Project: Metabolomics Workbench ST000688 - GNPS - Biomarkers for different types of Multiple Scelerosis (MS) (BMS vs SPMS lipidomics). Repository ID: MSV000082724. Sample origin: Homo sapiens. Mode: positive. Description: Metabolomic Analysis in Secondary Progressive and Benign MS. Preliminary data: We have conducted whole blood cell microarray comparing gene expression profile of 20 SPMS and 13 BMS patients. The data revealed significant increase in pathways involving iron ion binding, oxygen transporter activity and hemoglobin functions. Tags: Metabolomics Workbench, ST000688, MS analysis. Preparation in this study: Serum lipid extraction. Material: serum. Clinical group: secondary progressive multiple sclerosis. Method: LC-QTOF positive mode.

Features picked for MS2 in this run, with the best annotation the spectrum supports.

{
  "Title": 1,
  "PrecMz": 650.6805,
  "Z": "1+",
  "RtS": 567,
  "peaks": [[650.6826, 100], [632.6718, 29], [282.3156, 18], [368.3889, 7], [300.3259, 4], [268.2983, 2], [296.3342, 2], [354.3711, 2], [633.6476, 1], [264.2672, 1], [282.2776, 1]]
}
C43H88NO2+; most likely C43H87NO2 as [M+H]+. No structure assigned. Likely class: Sphingolipids. Estimated probability 0.94.
Assigned peaks: 650.6826: precursor; 632.6718: C43H86NO+ (loss of H2O); 368.3889: C24H50NO+; 354.3711: C23H48NO+; 300.3259: C19H42NO+; 282.3156: C19H40N+; 282.2776: C18H36NO+; 268.2983: C18H38N+; 264.2672: C18H34N+
Structure candidates for C43H87NO2 [M+H]+, most likely first: CCCCCCCCCCCCCCCCCCCCCCCC(=O)NC(CC)C(O)CCCCCCCCCCCCCCC (in silico), p=0.08; CCCCCCCCCCCCCCCCCCCCCCCC(=O)NC(C)C(O)CCCCCCCCCCCCCCCC (in silico), p=0.07; something else, p=0.85

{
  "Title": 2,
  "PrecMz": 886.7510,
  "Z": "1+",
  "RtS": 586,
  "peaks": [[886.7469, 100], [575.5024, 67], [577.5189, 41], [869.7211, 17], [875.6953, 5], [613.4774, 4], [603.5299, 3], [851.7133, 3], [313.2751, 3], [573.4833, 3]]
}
Ion formula probably C55H100NO7+.
Assigned peaks: 886.7469: precursor; 869.7211: C55H97O7+ (loss of NH3); 851.7133: C55H95O6+ (loss of H2O + NH3); 613.4774: C39H65O5+; 603.5299: C39H71O4+; 577.5189: C37H69O4+; 575.5024: C37H67O4+; 573.4833: C37H65O4+

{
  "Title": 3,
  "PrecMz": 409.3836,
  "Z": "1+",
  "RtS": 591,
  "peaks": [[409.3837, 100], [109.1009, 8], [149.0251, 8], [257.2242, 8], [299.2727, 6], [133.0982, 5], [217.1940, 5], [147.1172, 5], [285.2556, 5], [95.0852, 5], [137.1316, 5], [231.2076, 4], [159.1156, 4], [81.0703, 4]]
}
Ion formula C30H49+; adduct and structure open. Estimated probability 0.96.
Assigned peaks: 409.3837: precursor; 299.2727: C22H35+ (loss of C8H14); 285.2556: C21H33+ (loss of C9H16); 257.2242: C19H29+ (loss of C11H20); 217.1940: C16H25+ (loss of C14H24); 159.1156: C12H15+; 147.1172: C11H15+; 137.1316: C10H17+; 109.1009: C8H13+; 95.0852: C7H11+; 81.0703: C6H9+

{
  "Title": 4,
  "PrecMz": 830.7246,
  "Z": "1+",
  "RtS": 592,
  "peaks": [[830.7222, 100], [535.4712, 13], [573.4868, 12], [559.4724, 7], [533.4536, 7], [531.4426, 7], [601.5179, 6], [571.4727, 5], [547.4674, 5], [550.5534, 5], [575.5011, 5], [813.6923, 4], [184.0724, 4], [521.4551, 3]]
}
Ion formula C52H96NO6+; adduct and structure open. Likely class: Glycerolipids. Estimated probability 0.99.
Assigned peaks: 830.7222: precursor; 813.6923: C52H93O6+ (loss of NH3); 601.5179: C39H69O4+; 575.5011: C37H67O4+; 573.4868: C37H65O4+; 571.4727: C37H63O4+; 559.4724: C36H63O4+; 550.5534: C36H72NO2+; 547.4674: C35H63O4+; 535.4712: C34H63O4+; 533.4536: C34H61O4+; 531.4426: C34H59O4+; 521.4551: C33H61O4+

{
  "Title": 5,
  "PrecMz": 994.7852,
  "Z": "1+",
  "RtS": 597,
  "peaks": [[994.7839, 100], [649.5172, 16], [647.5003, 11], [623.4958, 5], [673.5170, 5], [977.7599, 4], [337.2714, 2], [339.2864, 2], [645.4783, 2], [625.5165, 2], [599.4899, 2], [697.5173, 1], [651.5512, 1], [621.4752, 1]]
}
Level 3: TG 62:13 | C65H100O6 | [M+NH4]+.
Assigned peaks: 994.7839: precursor; 977.7599: C65H101O6+ (loss of NH3); 697.5173: C47H69O4+; 673.5170: C45H69O4+; 649.5172: C43H69O4+; 647.5003: C43H67O4+; 625.5165: C41H69O4+; 339.2864: C21H39O3+; 337.2714: C21H37O3+

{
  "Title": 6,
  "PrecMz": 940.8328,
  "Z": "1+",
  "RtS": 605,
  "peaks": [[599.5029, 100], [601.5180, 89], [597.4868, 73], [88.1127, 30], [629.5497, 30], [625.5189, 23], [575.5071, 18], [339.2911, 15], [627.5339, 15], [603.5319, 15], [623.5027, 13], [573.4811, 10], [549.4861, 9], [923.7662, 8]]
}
Ion formula C60H110NO6+; adduct and structure open. Likely class: Glycerolipids. Estimated probability 0.92.
Assigned peaks: 629.5497: C41H73O4+; 627.5339: C41H71O4+; 625.5189: C41H69O4+; 603.5319: C39H71O4+; 601.5180: C39H69O4+; 599.5029: C39H67O4+; 597.4868: C39H65O4+; 549.4861: C35H65O4+

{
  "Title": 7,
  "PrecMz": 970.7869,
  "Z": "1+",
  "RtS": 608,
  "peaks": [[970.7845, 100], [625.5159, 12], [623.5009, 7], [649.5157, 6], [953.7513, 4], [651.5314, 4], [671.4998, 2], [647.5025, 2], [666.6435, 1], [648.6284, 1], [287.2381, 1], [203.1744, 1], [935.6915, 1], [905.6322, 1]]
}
Level 3: TG 60:11 | C63H100O6 | [M+NH4]+. Only the total of carbons and double bonds is known.
Assigned peaks: 970.7845: precursor; 953.7513: C63H101O6+ (loss of NH3); 671.4998: C45H67O4+; 666.6435: C42H84NO4+; 651.5314: C43H71O4+; 649.5157: C43H69O4+; 648.6284: C42H82NO3+; 647.5025: C43H67O4+; 625.5159: C41H69O4+; 623.5009: C41H67O4+; 287.2381: C20H31O+

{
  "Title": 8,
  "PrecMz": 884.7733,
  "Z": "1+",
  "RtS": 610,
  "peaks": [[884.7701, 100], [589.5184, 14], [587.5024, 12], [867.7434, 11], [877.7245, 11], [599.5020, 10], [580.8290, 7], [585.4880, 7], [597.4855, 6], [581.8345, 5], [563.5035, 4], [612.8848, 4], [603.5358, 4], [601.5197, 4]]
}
[M+NH4]+ of TG 53:5, C56H98O6 (rule-based lipid annotation).
Assigned peaks: 884.7701: precursor; 867.7434: C56H99O6+ (loss of NH3); 603.5358: C39H71O4+; 601.5197: C39H69O4+; 599.5020: C39H67O4+; 597.4855: C39H65O4+; 589.5184: C38H69O4+; 587.5024: C38H67O4+; 585.4880: C38H65O4+; 563.5035: C36H67O4+

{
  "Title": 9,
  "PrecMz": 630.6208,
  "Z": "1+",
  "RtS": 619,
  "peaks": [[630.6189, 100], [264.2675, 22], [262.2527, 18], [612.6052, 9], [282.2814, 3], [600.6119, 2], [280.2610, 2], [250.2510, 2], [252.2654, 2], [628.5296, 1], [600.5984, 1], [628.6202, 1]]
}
ceramide; Cer 42:2;O2; C42H81NO3; [M+H-H2O]+. Sum composition; the individual chains are not resolved.
Assigned peaks: 630.6189: precursor; 612.6052: C42H78NO+ (loss of H2O); 280.2610: C18H34NO+; 264.2675: C18H34N+; 262.2527: C18H32N+; 250.2510: C17H32N+

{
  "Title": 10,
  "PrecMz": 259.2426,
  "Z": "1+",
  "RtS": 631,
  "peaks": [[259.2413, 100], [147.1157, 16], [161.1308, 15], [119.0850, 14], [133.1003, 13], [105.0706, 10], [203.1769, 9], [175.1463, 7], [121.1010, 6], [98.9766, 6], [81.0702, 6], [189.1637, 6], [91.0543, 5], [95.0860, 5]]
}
Ion formula C19H31+; adduct and structure open. Estimated probability 0.95.
Assigned peaks: 259.2413: precursor; 189.1637: C14H21+ (loss of C5H10); 147.1157: C11H15+ (loss of C8H16); 133.1003: C10H13+ (loss of C9H18); 121.1010: C9H13+ (loss of C10H18); 119.0850: C9H11+ (loss of C10H20); 105.0706: C8H9+ (loss of C11H22); 95.0860: C7H11+ (loss of C12H20); 91.0543: C7H7+ (loss of C12H24); 81.0702: C6H9+ (loss of C13H22)

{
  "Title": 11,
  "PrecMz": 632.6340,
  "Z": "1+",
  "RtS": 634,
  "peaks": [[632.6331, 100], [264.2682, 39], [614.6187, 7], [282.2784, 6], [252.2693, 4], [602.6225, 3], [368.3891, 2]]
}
Cer 18:1;O2/24:0, C42H83NO3, [M+H-H2O]+; ceramide by its class-specific fragments.
Assigned peaks: 632.6331: precursor; 614.6187: C42H80NO+ (loss of H2O); 602.6225: C41H80NO+ (loss of CH2O); 368.3891: C24H50NO+; 282.2784: C18H36NO+; 264.2682: C18H34N+; 252.2693: C17H34N+

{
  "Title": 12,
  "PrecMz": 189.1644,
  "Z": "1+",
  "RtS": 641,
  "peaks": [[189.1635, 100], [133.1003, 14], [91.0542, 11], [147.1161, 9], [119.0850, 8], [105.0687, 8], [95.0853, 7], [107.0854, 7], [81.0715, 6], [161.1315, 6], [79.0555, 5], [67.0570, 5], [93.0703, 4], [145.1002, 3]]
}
Ion formula C14H21+; adduct and structure open. Estimated probability 1.00.
Assigned peaks: 189.1635: precursor; 161.1315: C12H17+ (loss of C2H4); 147.1161: C11H15+ (loss of C3H6); 145.1002: C11H13+ (loss of C3H8); 133.1003: C10H13+ (loss of C4H8); 119.0850: C9H11+ (loss of C5H10); 107.0854: C8H11+ (loss of C6H10); 105.0687: C8H9+ (loss of C6H12); 95.0853: C7H11+ (loss of C7H10); 93.0703: C7H9+ (loss of C7H12); 91.0542: C7H7+ (loss of C7H14)

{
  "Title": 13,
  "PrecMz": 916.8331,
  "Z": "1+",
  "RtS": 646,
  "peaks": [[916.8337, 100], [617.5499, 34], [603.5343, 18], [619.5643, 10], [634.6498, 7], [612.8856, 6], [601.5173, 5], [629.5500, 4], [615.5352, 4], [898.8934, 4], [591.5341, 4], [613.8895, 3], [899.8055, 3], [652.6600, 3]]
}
Ion formula C58H110NO6+; adduct and structure open. Likely class: Glycerolipids. Estimated probability 1.00.
Assigned peaks: 916.8337: precursor; 899.8055: C58H107O6+ (loss of NH3); 652.6600: C42H86NO3+; 634.6498: C42H84NO2+; 629.5500: C41H73O4+; 619.5643: C40H75O4+; 617.5499: C40H73O4+; 615.5352: C40H71O4+; 603.5343: C39H71O4+; 601.5173: C39H69O4+; 591.5341: C38H71O4+

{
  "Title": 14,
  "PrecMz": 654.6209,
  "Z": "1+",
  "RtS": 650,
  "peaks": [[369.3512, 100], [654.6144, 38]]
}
Lipid: CE 17:1 (C44H76O2, [M+NH4]+). The chain is known only by its carbons and double bonds.
Assigned peaks: 654.6144: precursor; 369.3512: C27H45+

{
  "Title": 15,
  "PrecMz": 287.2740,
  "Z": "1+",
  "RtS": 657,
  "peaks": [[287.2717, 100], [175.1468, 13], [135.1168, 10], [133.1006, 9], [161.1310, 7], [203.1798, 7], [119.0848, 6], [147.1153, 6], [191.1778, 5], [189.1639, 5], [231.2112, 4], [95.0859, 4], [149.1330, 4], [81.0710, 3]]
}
Ion formula C21H35+; adduct and structure open. Estimated probability 0.95.
Assigned peaks: 287.2717: precursor; 231.2112: C17H27+ (loss of C4H8); 203.1798: C15H23+ (loss of C6H12); 191.1778: C14H23+ (loss of C7H12); 189.1639: C14H21+ (loss of C7H14); 175.1468: C13H19+ (loss of C8H16); 161.1310: C12H17+ (loss of C9H18); 149.1330: C11H17+ (loss of C10H18); 147.1153: C11H15+ (loss of C10H20); 135.1168: C10H15+ (loss of C11H20); 133.1006: C10H13+ (loss of C11H22); 119.0848: C9H11+ (loss of C12H24); 95.0859: C7H11+ (loss of C14H24); 81.0710: C6H9+
